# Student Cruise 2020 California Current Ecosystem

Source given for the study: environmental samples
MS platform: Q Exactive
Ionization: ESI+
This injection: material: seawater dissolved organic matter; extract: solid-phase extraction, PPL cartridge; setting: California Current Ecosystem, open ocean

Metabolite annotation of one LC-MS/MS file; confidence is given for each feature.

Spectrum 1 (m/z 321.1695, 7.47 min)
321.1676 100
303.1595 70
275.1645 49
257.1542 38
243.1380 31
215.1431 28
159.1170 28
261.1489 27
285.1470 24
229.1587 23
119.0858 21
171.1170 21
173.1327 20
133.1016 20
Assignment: No annotation.

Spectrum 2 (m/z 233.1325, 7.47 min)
233.1337 100 C18H17+ precursor
91.0548 39 C7H7+ loss of C11H10
105.0704 23 C8H9+ loss of C10H8
218.1093 17 C17H14+•
117.0702 16 C9H9+ loss of C9H8
191.0857 12 C15H11+ loss of C3H6
205.1018 12 C16H13+ loss of C2H4
215.1071 10
155.0859 9 C12H11+ loss of C6H6
159.1169 8
173.0963 6
187.1485 6
145.1018 5
187.1116 5
Assignment: The ion is C18H17+.

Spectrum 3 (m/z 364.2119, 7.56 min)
347.1863 100 C20H27O5+ loss of NH3
329.1752 76 C20H25O4+ loss of H2O + NH3
347.1484 47
364.2134 38 C20H30NO5+ precursor
301.1804 37 C19H25O3+ loss of CH5NO2
311.1637 36
283.1695 35 C19H23O2+ loss of CH7NO3
301.1441 24 C18H21O4+ loss of C2H9NO
329.1383 23
255.1380 14 C17H19O2+ loss of C3H11NO3
269.1540 14 C18H21O2+ loss of C2H9NO3
157.1011 13 C12H13+
227.1064 13
255.1742 13
Assignment: C20H30NO5+; most likely C20H26O5 as [M+NH4]+. No structure assigned.

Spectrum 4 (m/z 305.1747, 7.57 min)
305.1756 100 C18H25O4+ precursor
287.1649 65 C18H23O3+ loss of H2O
259.1698 35 C17H23O2+ loss of CH2O2
245.1537 25 C16H21O2+ loss of C2H4O2
159.1170 24 C12H15+ loss of C6H10O4
227.1432 23 C16H19O+ loss of C2H6O3
241.1587 22 C17H21O+ loss of CH2O2 + H2O
199.1482 19
173.1326 18
171.1173 17 C13H15+ loss of C5H10O4
157.1010 17 C12H13+ loss of C6H12O4
269.1540 17 C18H21O2+ loss of 2 H2O
185.1328 17 C14H17+ loss of C4H8O4
175.1121 16 C12H15O+ loss of C6H10O3
Assignment: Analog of parthenolide (C=C1C(=O)OC2C1CCC(C)=CCCC1(C)OC21); mass difference +56.0262, +C3H4O. Formula C18H24O4, [M+H]+. The scaffold is a hypothesis.

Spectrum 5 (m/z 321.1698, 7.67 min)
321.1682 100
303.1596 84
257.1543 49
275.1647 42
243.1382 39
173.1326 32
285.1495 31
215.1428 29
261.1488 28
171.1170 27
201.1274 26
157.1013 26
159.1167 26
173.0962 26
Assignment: Unknown.

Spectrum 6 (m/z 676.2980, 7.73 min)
106.0656 100 C7H8N+
225.1024 58 C14H13N2O+
132.0446 35 C8H6NO+
317.1495 12 C15H19N5O3+•
224.0919 11 C11H14NO4+
93.0552 11 C3H9O3+
75.0448 6 C3H7O2+
567.2237 6
150.0551 4
541.2451 3
448.1877 2
641.2601 2
343.1290 2
Assignment: C35H42N5O9+; most likely C35H38N4O9 as [M+NH4]+. No structure assigned.
Candidates for C35H38N4O9 [M+NH4]+, with the chance of each: O=C(Nc1ccc(Cc2ccc(NC(=O)OCC(O)CO)cc2)cc1)Nc1ccc(Cc2ccc(NC(=O)OCC(O)CO)cc2)cc1 (in silico): 0.20 | other: 0.80

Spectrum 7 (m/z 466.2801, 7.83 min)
448.2697 100 C25H38NO6+ loss of H2O
466.2812 61 C25H40NO7+ precursor
102.0554 15 C4H8NO2+
84.0451 12 C4H6NO+
234.1493 12 C14H20NO2+
431.2051 10
124.0761 10 C7H10NO+
142.0865 9 C7H12NO2+
385.2009 5
222.1494 5 C13H20NO2+
119.0860 5 C9H11+
413.1899 5
133.1013 5
403.2155 5
Assignment: The ion is C25H40NO7+.

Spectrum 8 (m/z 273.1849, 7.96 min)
273.1850 100 C18H25O2+ precursor
255.1744 19 C18H23O+ loss of H2O
157.1014 7 C12H13+ loss of C6H12O2
213.1279 5 C15H17O+ loss of C3H8O
171.1171 5 C13H15+ loss of C5H10O2
227.1796 5 C17H23+ loss of CH2O2
215.1430 5 C15H19O+ loss of C3H6O
159.1170 4 C12H15+ loss of C6H10O2
107.0859 4 C8H11+ loss of C10H14O2
185.1325 4 C14H17+ loss of C4H8O2
197.1323 4 C15H17+ loss of C3H8O2
133.1013 4
143.0856 4 C11H11+ loss of C7H14O2
227.1429 4 C16H19O+ loss of C2H6O
Assignment: The ion is C18H25O2+.
Candidates, with the chance of each: CC1=CCC2C(=CCC3C(C)(C)C(O)C(O)CC23C)C1=O as [M+H-H2O]+: 0.04 | CC12CCC(=O)C=C1C1(C)CCC(=O)C(C)(C)C1C(O)C2 as [M+H-H2O]+: 0.04 | CC1(C)C(O)C(O)CC2(C)C3CCC(C=O)=CC3=CCC12 as [M+H-H2O]+: 0.04 | CC1=C2CC3CC(CO)C4CC=CC(C1=O)C24C3(C)C as [M+H]+: 0.03 | other: 0.85

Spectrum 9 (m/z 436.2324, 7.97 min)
401.1965 100 C23H29O6+ loss of H2O + NH3
419.2130 67
355.1908 52 C22H27O4+ loss of CH7NO3
383.1822 42
373.2009 42
341.1754 40 C21H25O4+ loss of C2H9NO3
359.1859 32 C21H27O5+ loss of C2H7NO2
419.1652 30
387.1868 30
369.1704 27 C22H25O5+ loss of CH9NO2
133.1015 26
418.1945 26
337.1790 26
327.1960 26 C21H27O3+ loss of C2H7NO4
Assignment: C23H34NO7+; most likely C23H30O7 as [M+NH4]+. No structure assigned.

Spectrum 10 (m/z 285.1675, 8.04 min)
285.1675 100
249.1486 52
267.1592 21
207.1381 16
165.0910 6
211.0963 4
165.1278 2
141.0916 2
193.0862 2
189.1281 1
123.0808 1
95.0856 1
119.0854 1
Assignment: Unassigned.

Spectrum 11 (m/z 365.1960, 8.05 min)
347.1859 100 C20H27O5+ loss of H2O
301.1802 54 C19H25O3+ loss of CH2O2 + H2O
365.1972 51 C20H29O6+ precursor
348.1868 38
107.0860 35 C8H11+
123.0806 35 C8H11O+
330.1784 35
329.1744 34
283.1695 32 C19H23O2+ loss of CH6O4
287.1640 32
171.1170 31 C13H15+ loss of C7H14O6
119.0858 30 C9H11+
347.1486 30
217.1232 28 C14H17O2+ loss of C6H12O4
Assignment: C20H29O6+; most likely C20H28O6 as [M+H]+. No structure assigned.
Candidates for C20H28O6 [M+H]+, with the chance of each: Amarolide, CC1CC(O)C(=O)C2(C)C1CC1OC(=O)CC3C(C)C(=O)C(O)C2C13C: 0.08 | CC12CCCC34COC(C)(CC(OC1=O)C23)C41CCC2(COC(O)C2)O1: 0.03 | other: 0.89

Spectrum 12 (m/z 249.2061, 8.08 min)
115.1122 100 C7H15O+ loss of C6H14O3
173.1536 70 C10H21O2+ loss of C3H8O2
117.0913 69 C6H13O2+ loss of C7H16O2
189.1275 55
231.1382 38
192.9682 21
97.1017 21 C7H13+ loss of C6H16O4
145.1012 20
189.0909 20
161.1327 19 C12H17+ loss of CH12O4
203.1435 18
133.1011 18
175.1116 18
161.0962 17
Assignment: C13H29O4+; most likely C13H28O4 as [M+H]+. No structure assigned.

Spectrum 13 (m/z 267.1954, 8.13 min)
249.1850 100 C16H25O2+ loss of H2O
231.1745 53 C16H23O+ loss of 2 H2O
189.1640 42 C14H21+ loss of C2H6O3
147.1169 36 C11H15+ loss of C5H12O3
203.1796 32 C15H23+ loss of CH2O2 + H2O
133.1013 31
163.1482 30 C12H19+ loss of C4H8O3
213.1638 28 C16H21+ loss of 3 H2O
207.1744 27 C14H23O+ loss of C2H4O2
95.0861 25 C7H11+ loss of C9H16O3
107.0860 21 C8H11+ loss of C8H16O3
221.1902 21 C15H25O+ loss of CH2O2
161.1327 21 C12H17+ loss of C4H10O3
173.1327 19 C13H17+ loss of C3H10O3
Assignment: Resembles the [M+H-H2O]+ spectrum of 12,15-dihydroxy-7-methyl-8-oxabicyclo[11.3.0]hexadeca-2,10-dien-9-one (CC1CCCC=CC2CC(O)CC2C(O)C=CC(=O)O1, m/z 263.1642); the precursor differs by +H4. That gives C16H27O3+. The formula is firmer than the structure.

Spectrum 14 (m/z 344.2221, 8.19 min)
344.2226 100 C21H30NO3+ precursor
185.0963 99 C13H13O+ loss of C8H17NO2
98.0606 21 C5H8NO+
202.1228 20 C13H16NO+ loss of C8H14O2
273.1638 14 C21H21+ loss of H9NO3
98.9847 12
157.1012 11 C12H13+ loss of C9H17NO3
291.1745 10 C21H23O+ loss of 2 H2O + NH3
326.2121 8 C21H28NO2+ loss of H2O
95.0860 7 C7H11+
143.0105 6
123.0805 6 C8H11O+
159.1171 6 C12H15+ loss of C9H15NO3
244.1033 5
Assignment: The ion is C21H30NO3+.

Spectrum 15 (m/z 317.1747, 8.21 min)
317.1758 100 C19H25O4+ precursor
271.1696 58 C18H23O2+ loss of CH2O2
299.1650 56 C19H23O3+ loss of H2O
257.1536 32 C17H21O2+ loss of C2H4O2
161.0964 24 C11H13O+ loss of C8H12O3
253.1594 22 C18H21O+ loss of CH2O2 + H2O
211.1482 22 C16H19+ loss of C3H6O4
225.1641 21 C17H21+ loss of C2H4O4
119.0857 21 C9H11+ loss of C10H14O4
171.1171 21 C13H15+ loss of C6H10O4
239.1430 20 C17H19O+ loss of C2H6O3
133.1016 18
157.1011 18 C12H13+ loss of C7H12O4
281.1539 18 C19H21O2+ loss of 2 H2O
Assignment: Level 3: related to the [M+H]+ ion of Psilostachyin B, C=C1C(=O)OC2C1CCC(C)=C1CCC(=O)OC12C, with +C4H6 (+54.0470 Da). Ion C19H25O4+, neutral C19H24O4. The link is tentative.

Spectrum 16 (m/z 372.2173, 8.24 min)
372.2186 100 C22H30NO4+ precursor
354.2070 20 C22H28NO3+ loss of H2O
199.1481 14 C15H19+ loss of C7H11NO4
336.1963 10 C22H26NO2+ loss of 2 H2O
323.1502 5
124.0758 4 C7H10NO+
326.2128 4 C21H28NO2+ loss of CH2O2
308.2024 4 C21H26NO+ loss of CH2O2 + H2O
133.1015 3
337.1659 3
305.1397 3
337.2014 3
95.0862 3 C7H11+
277.1451 3 C16H21O4+ loss of C6H9N
Assignment: The ion is C22H30NO4+.

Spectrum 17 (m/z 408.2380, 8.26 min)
373.2016 100 C22H29O5+ loss of H2O + NH3
391.1742 86
391.2133 72 C22H31O6+ loss of NH3
327.1963 54 C21H27O3+ loss of CH7NO3
373.1635 46
345.2071 43 C21H29O4+ loss of CH5NO2
355.1908 40 C22H27O4+ loss of 2 H2O + NH3
345.1694 36
359.1485 34
327.1585 32
313.1435 30 C19H21O4+ loss of C3H13NO2
313.1805 28 C20H25O3+ loss of C2H9NO3
331.1544 28 C19H23O5+ loss of C3H11NO
299.1642 23
Assignment: C22H34NO6+; most likely C22H30O6 as [M+NH4]+. No structure assigned.

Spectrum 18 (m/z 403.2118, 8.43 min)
403.2126 100 C23H31O6+ precursor
385.2022 53 C23H29O5+ loss of H2O
119.0859 38 C9H11+
81.0705 31 C6H9+
339.1969 28 C22H27O3+ loss of CH2O2 + H2O
107.0861 28 C8H11+
133.1014 25
159.1169 25 C12H15+
367.1903 24
159.0812 23 C11H11O+
135.0806 23 C9H11O+
105.0705 22 C8H9+
95.0862 22 C7H11+
239.1430 22 C17H19O+ loss of C6H12O5
Assignment: The ion is C23H31O6+.

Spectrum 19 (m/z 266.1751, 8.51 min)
234.1490 100 C14H20NO2+ loss of CH4O
266.1752 98 C15H24NO3+ precursor
136.0759 13 C8H10NO+ loss of C7H14O2
192.1383 13 C12H18NO+ loss of C3H6O2
99.0810 10 C6H11O+ loss of C9H13NO2
177.1149 7
176.1072 6 C11H14NO+ loss of C4H10O2
249.1487 2
248.1653 2
191.1304 2
Assignment: The ion is C15H24NO3+.

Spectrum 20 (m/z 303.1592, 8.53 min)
303.1606 100 C18H23O4+ precursor
285.1501 42 C18H21O3+ loss of H2O
257.1538 34 C17H21O2+ loss of CH2O2
285.1860 21
157.1013 19 C12H13+ loss of C6H10O4
239.1436 19 C17H19O+ loss of CH2O2 + H2O
197.1319 18
243.1387 18 C16H19O2+ loss of C2H4O2
119.0859 15 C9H11+ loss of C9H12O4
159.1173 14 C12H15+ loss of C6H8O4
171.1167 14 C13H15+ loss of C5H8O4
225.1277 13 C16H17O+ loss of C2H6O3
211.1484 13 C16H19+ loss of C2H4O4
145.1011 13
Assignment: The ion is C18H23O4+.
